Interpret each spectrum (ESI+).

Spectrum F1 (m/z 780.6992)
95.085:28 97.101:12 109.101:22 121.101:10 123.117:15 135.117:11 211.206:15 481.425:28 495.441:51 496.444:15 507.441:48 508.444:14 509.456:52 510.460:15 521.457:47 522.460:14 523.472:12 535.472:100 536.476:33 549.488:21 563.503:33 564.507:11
Ion C48H94NO6+, likely [M+NH4]+ of C48H90O6; structure open. Likely class: Glycerolipids. Confidence 0.96. RT 69.1 min.
Annotated peaks: m/z 563.503 C36H67O4+; m/z 549.488 C35H65O4+; m/z 535.472 C34H63O4+; m/z 523.472 C33H63O4+; m/z 521.457 C33H61O4+; m/z 509.456 C32H61O4+; m/z 507.441 C32H59O4+; m/z 495.441 C31H59O4+; m/z 481.425 C30H57O4+; m/z 211.206 C14H27O+; m/z 135.117 C10H15+; m/z 123.117 C9H15+; m/z 121.101 C9H13+; m/z 109.101 C8H13+; m/z 97.101 C7H13+; m/z 95.085 C7H11+

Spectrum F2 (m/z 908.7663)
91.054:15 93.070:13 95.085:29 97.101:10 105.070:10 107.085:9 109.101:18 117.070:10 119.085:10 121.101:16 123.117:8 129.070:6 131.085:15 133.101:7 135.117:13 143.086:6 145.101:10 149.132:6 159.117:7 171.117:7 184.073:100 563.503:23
Formula C58H98O6 ([M+NH4]+), rings plus double bonds: 10. No structure assigned. RT 69.8 min.
Annotated peaks: m/z 563.503 C36H67O4+; m/z 184.073 C9H12O4+•; m/z 171.117 C13H15+; m/z 159.117 C12H15+; m/z 149.132 C11H17+; m/z 145.101 C11H13+; m/z 143.086 C11H11+; m/z 135.117 C10H15+; m/z 133.101 C10H13+; m/z 131.085 C10H11+; m/z 129.070 C10H9+; m/z 123.117 C9H15+; m/z 121.101 C9H13+; m/z 119.085 C9H11+; m/z 117.070 C9H9+; m/z 109.101 C8H13+; m/z 107.085 C8H11+; m/z 105.070 C8H9+; m/z 97.101 C7H13+; m/z 95.085 C7H11+; m/z 93.070 C7H9+; m/z 91.054 C7H7+

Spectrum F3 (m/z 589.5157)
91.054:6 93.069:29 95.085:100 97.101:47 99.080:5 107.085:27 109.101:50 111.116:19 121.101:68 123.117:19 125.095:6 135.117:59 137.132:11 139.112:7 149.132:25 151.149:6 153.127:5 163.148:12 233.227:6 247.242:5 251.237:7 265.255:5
Ion C38H69O4+, likely [M+H-H2O]+ of C38H70O5; structure open. Confidence 0.94. RT 71.0 min.
Annotated peaks: m/z 251.237 C17H31O+; m/z 247.242 C18H31+; m/z 233.227 C17H29+; m/z 163.148 C12H19+; m/z 153.127 C10H17O+; m/z 151.149 C11H19+; m/z 149.132 C11H17+; m/z 139.112 C9H15O+; m/z 137.132 C10H17+; m/z 135.117 C10H15+; m/z 125.095 C8H13O+; m/z 123.117 C9H15+; m/z 121.101 C9H13+; m/z 111.116 C8H15+; m/z 109.101 C8H13+; m/z 107.085 C8H11+; m/z 99.080 C6H11O+; m/z 97.101 C7H13+; m/z 95.085 C7H11+; m/z 93.069 C7H9+; m/z 91.054 C7H7+

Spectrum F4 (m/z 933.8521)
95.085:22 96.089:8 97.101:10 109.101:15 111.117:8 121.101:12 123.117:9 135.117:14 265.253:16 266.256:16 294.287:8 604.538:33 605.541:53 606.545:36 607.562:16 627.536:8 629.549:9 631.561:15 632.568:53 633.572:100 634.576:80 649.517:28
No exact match. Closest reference: TG 56:2 ([M+NH4]+ 932.8641), shifted by +0.9952 (+N -CH). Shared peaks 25, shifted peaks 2. Likely C58H109NO6, observed as [M+NH4]+. The link is tentative. RT 72.0 min.
Annotated peaks: m/z 634.576 C40H76NO4+; m/z 631.561 C36H75N2O6+; m/z 265.253 C18H33O+; m/z 135.117 C10H15+; m/z 123.117 C9H15+; m/z 121.101 C9H13+; m/z 111.117 C8H15+; m/z 109.101 C8H13+; m/z 97.101 C7H13+; m/z 95.085 C7H11+

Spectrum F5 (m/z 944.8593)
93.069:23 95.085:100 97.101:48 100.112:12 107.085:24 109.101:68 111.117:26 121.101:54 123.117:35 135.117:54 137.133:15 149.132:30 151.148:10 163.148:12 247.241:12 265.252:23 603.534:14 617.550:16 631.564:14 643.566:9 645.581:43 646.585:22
Ion formula C60H114NO6+; adduct and structure open. Confidence 1.00. RT 72.3 min.
Annotated peaks: m/z 645.581 C42H77O4+; m/z 643.566 C42H75O4+; m/z 631.564 C41H75O4+; m/z 617.550 C40H73O4+; m/z 603.534 C39H71O4+; m/z 265.252 C18H33O+; m/z 247.241 C18H31+; m/z 163.148 C12H19+; m/z 151.148 C11H19+; m/z 149.132 C11H17+; m/z 137.133 C10H17+; m/z 135.117 C10H15+; m/z 123.117 C9H15+; m/z 121.101 C9H13+; m/z 111.117 C8H15+; m/z 109.101 C8H13+; m/z 107.085 C8H11+; m/z 97.101 C7H13+; m/z 95.085 C7H11+; m/z 93.069 C7H9+

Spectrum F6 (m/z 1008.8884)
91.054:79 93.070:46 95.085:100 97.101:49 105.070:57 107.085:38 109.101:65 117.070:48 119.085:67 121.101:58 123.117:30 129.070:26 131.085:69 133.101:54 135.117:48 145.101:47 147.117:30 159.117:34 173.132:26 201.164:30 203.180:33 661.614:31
Tentative composition C65H118NO6+. RT 72.6 min.
Annotated peaks: m/z 661.614 C43H81O4+; m/z 203.180 C15H23+; m/z 201.164 C15H21+; m/z 173.132 C13H17+; m/z 159.117 C12H15+; m/z 147.117 C11H15+; m/z 145.101 C11H13+; m/z 135.117 C10H15+; m/z 133.101 C10H13+; m/z 131.085 C10H11+; m/z 129.070 C10H9+; m/z 123.117 C9H15+; m/z 121.101 C9H13+; m/z 119.085 C9H11+; m/z 117.070 C9H9+; m/z 109.101 C8H13+; m/z 107.085 C8H11+; m/z 105.070 C8H9+; m/z 97.101 C7H13+; m/z 95.085 C7H11+; m/z 93.070 C7H9+; m/z 91.054 C7H7+

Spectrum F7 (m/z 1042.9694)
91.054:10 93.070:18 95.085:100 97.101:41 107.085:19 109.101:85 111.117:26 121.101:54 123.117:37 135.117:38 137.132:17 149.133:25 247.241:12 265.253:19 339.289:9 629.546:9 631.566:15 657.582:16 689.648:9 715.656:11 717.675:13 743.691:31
Tentative composition C67H128NO6+. RT 74.3 min.
Annotated peaks: m/z 743.691 C49H91O4+; m/z 717.675 C47H89O4+; m/z 657.582 C43H77O4+; m/z 631.566 C41H75O4+; m/z 339.289 C21H39O3+; m/z 265.253 C18H33O+; m/z 149.133 C11H17+; m/z 137.132 C10H17+; m/z 135.117 C10H15+; m/z 123.117 C9H15+; m/z 121.101 C9H13+; m/z 111.117 C8H15+; m/z 109.101 C8H13+; m/z 107.085 C8H11+; m/z 97.101 C7H13+; m/z 95.085 C7H11+; m/z 93.070 C7H9+; m/z 91.054 C7H7+

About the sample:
Organism: Homo sapiens
MS platform: LTQ Orbitrap Velos
Sample: material: Calu-3 2B4 cells; treatment: MERS-CoV delta16 mutant infection; method: lipidomics, positive mode; time: 12 hours
Title: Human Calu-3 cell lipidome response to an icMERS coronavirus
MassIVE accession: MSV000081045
